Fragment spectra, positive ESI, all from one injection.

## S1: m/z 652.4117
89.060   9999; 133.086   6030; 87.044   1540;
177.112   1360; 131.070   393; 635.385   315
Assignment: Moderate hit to HO-PEG14-OH, OCCOCCOCCOCCOCCOCCOCCOCCOCCOCCOCCOCCOCCOCCO; C28H58O15 as [M+NH4]+. The formula is firmer than the structure. tR 272 s.

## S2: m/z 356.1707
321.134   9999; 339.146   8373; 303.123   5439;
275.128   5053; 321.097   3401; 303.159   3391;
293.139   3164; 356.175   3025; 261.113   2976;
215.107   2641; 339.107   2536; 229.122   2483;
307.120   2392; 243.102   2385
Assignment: Ion C17H26NO7+, likely [M+NH4]+ of C17H22O7; structure open. Estimated probability 0.95. tR 268 s.

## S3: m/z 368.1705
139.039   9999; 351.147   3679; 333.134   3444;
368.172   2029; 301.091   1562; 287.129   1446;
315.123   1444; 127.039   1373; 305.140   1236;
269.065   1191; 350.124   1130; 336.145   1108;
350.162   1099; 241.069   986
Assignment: Ion C18H26NO7+, likely [M+NH4]+ of C18H22O7; structure open. Estimated probability 0.95. tR 269 s.

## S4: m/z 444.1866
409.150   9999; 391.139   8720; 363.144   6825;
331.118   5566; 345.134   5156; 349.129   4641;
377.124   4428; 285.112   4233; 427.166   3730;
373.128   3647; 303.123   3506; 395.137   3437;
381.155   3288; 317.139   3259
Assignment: Ion C20H30NO10+, likely [M+NH4]+ of C20H26O10; structure open. Estimated probability 0.96. tR 258 s.

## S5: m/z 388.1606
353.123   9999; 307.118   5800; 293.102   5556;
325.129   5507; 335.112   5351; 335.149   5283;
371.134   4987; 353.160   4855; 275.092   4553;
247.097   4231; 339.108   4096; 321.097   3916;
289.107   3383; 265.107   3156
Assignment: Ion C17H26NO9+, likely [M+NH4]+ of C17H22O9; structure open. Estimated probability 0.99. tR 263 s.

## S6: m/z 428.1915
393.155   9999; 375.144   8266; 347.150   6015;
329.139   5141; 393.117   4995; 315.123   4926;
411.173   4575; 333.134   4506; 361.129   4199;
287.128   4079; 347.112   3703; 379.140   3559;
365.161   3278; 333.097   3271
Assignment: Ion C20H30NO9+, likely [M+NH4]+ of C20H26O9; structure open. Estimated probability 0.99. tR 280 s.

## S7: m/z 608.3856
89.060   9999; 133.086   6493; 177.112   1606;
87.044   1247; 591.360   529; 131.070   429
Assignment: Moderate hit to HO-PEG13-OH, OCCOCCOCCOCCOCCOCCOCCOCCOCCOCCOCCOCCOCCO; C26H54O14 as [M+NH4]+. The formula is firmer than the structure. tR 269 s.

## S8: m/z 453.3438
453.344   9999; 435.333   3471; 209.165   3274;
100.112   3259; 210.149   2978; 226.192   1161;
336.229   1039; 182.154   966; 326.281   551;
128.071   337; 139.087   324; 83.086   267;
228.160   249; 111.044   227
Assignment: The ion is C24H45N4O4+. Likely class: Lactams. Estimated probability 1.00. tR 270 s.

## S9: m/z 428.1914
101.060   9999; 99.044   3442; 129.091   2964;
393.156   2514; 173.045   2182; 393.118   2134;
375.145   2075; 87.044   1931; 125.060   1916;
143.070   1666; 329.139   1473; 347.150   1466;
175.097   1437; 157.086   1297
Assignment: Ion C20H30NO9+, likely [M+NH4]+ of C20H26O9; structure open. Estimated probability 0.96. tR 256 s.

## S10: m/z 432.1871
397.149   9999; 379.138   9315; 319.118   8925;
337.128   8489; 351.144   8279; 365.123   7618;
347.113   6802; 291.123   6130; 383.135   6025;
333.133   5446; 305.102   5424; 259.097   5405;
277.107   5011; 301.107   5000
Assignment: Ion C19H30NO10+, likely [M+NH4]+ of C19H26O10; structure open. Estimated probability 0.94. tR 293 s.

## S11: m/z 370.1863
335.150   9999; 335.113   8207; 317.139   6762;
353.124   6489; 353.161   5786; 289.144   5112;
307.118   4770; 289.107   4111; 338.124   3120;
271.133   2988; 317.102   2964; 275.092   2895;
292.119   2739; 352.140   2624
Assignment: The ion is C18H28NO7+. Estimated probability 1.00. tR 267 s.

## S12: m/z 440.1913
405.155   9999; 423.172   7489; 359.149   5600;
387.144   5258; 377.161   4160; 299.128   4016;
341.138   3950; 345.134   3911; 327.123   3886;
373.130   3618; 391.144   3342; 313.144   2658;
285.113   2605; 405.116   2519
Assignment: Ion C21H30NO9+, likely [M+NH4]+ of C21H26O9; structure open. Estimated probability 0.94. tR 292 s.

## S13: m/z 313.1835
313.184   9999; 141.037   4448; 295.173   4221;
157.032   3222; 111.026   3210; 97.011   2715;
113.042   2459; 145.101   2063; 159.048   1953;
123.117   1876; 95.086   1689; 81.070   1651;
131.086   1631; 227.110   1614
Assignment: Ion formula probably C17H29O3S+. Estimated probability 0.85. tR 252 s.

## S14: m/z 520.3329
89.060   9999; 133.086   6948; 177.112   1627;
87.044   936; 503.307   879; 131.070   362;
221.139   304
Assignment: C22H46O12, seen as [M+NH4]+. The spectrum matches undecaethylene glycol, OCCOCCOCCOCCOCCOCCOCCOCCOCCOCCOCCO (MSI level 2). tR 242 s.

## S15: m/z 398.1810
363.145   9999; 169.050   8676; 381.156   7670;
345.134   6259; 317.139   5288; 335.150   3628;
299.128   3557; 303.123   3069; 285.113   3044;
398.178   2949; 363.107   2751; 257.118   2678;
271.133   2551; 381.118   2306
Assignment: Ion C19H28NO8+, likely [M+NH4]+ of C19H24O8; structure open. Estimated probability 0.98. tR 271 s.

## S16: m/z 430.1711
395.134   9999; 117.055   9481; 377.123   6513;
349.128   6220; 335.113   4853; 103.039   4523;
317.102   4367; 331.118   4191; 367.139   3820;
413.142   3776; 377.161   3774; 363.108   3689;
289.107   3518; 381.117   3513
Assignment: Ion C19H28NO10+, likely [M+NH4]+ of C19H24O10; structure open. Estimated probability 0.98. tR 255 s.

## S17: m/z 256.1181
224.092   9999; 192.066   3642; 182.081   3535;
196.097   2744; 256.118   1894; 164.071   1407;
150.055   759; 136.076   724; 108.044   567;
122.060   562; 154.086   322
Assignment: The ion is C12H18NO5+. Estimated probability 1.00. tR 271 s.

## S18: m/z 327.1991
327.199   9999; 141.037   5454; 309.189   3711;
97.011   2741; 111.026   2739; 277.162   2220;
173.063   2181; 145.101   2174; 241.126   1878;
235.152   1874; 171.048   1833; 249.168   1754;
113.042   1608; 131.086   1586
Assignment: The ion is C18H31O3S+. Estimated probability 0.95. tR 298 s.

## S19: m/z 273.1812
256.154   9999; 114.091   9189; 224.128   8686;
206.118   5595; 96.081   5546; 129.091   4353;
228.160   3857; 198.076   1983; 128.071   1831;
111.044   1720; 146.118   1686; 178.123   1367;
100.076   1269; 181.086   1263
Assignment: Ion C13H25N2O4+, likely [M+H]+ of C13H24N2O4; structure open. Estimated probability 0.93. tR 245 s.
Ranked candidates for C13H24N2O4 [M+H]+: COC(=O)CCCCCNC(=O)CCCCC(N)=O (in silico) 0.19; something else 0.81

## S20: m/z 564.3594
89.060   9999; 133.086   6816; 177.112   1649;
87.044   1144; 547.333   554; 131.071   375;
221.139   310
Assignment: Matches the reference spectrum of dodecaethylene glycol. Formula C24H50O13, ion [M+NH4]+, structure OCCOCCOCCOCCOCCOCCOCCOCCOCCOCCOCCOCCO. tR 258 s.

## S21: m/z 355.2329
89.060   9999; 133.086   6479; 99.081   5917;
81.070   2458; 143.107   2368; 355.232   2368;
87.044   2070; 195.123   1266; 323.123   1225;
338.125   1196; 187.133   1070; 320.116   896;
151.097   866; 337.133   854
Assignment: Ion C16H35O8+, likely [M+H]+ of C16H34O8; structure open. Estimated probability 0.96. tR 257 s.

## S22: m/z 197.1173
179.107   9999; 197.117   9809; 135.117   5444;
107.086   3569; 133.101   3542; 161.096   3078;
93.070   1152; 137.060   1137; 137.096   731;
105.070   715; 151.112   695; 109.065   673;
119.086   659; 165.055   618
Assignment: Putatively Loliolide (C11H16O3, [M+H]+): CC1(C)CC(O)CC2(C)OC(=O)C=C12. tR 289 s.

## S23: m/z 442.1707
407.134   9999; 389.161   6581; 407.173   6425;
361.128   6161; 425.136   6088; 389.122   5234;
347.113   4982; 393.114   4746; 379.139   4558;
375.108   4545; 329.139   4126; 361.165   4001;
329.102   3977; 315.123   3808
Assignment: Ion C20H28NO10+, likely [M+NH4]+ of C20H24O10; structure open. Estimated probability 0.97. tR 285 s.

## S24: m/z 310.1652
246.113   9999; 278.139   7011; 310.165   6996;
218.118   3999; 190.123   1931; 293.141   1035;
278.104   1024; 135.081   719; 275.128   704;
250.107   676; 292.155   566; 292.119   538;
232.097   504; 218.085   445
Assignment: The ion is C16H24NO5+. Estimated probability 1.00. tR 288 s.

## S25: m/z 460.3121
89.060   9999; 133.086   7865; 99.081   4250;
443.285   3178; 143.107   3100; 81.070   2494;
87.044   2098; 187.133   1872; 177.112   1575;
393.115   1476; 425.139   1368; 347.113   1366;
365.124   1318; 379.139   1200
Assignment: Ion C20H46NO10+, likely [M+NH4]+ of C20H42O10; structure open. Estimated probability 0.95. tR 287 s.

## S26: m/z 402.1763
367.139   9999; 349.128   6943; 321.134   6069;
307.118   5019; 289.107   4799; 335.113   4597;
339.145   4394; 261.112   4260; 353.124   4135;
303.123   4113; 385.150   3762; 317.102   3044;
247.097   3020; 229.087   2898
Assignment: Ion C18H28NO9+, likely [M+NH4]+ of C18H24O9; structure open. Estimated probability 1.00. tR 272 s.

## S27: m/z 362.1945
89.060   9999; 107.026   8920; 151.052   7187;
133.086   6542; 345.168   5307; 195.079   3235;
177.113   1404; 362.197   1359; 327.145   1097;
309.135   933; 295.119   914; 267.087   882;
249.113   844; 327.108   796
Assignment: Ion C14H33ClNO7+, likely [M+NH4]+ of C14H29ClO7; structure open. Estimated probability 0.91. tR 281 s.
Ranked candidates for C14H29ClO7 [M+NH4]+: OCCOCCOCCOCCOCCOCCOCCCl 0.43; something else 0.57

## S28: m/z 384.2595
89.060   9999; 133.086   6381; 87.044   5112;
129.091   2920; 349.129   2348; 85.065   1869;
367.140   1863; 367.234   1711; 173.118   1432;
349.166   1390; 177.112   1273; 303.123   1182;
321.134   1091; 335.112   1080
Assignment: Ion C17H38NO8+, likely [M+NH4]+ of C17H34O8; structure open. Estimated probability 0.99. tR 295 s.
Ranked candidates for C17H34O8 [M+NH4]+: C=CCOCCOCCOCCOCCOCCOCCOCCO 0.45; C=C(C)OCCOCCOCCOCCOCCOCCOCCO 0.03; something else 0.52

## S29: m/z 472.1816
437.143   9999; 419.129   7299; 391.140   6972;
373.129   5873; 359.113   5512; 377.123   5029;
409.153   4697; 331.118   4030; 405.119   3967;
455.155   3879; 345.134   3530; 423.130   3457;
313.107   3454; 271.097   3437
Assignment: Ion C21H30NO11+, likely [M+NH4]+ of C21H26O11; structure open. Estimated probability 0.96. tR 247 s.

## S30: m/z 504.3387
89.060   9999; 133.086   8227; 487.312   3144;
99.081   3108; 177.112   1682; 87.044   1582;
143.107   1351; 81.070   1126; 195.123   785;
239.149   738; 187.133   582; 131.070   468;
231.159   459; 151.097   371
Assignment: Ion C22H50NO11+, likely [M+NH4]+ of C22H46O11; structure open. Likely class: Organooxygen compounds. Estimated probability 0.99. tR 296 s.

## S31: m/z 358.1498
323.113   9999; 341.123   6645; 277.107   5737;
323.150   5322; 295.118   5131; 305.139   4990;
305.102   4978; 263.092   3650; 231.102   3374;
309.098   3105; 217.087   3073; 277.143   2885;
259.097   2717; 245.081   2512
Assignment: Ion C16H24NO8+, likely [M+NH4]+ of C16H20O8; structure open. Estimated probability 1.00. tR 248 s.

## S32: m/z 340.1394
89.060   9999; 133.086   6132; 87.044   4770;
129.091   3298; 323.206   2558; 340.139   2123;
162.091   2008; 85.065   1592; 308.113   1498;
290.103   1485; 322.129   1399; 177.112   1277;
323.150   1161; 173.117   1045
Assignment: The ion is C16H22NO7+. Estimated probability 0.98. tR 281 s.

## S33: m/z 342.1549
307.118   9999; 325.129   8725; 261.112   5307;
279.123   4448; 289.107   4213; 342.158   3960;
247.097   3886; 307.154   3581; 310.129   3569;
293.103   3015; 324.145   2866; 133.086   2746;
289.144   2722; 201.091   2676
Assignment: The ion is C16H24NO7+. Estimated probability 1.00. tR 268 s.

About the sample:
Source given for the study: Ocean Environmental Samples
MS platform: Q Exactive
Method: Q Exactive
Title: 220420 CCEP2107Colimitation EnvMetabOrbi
Keywords: Ocean
MassIVE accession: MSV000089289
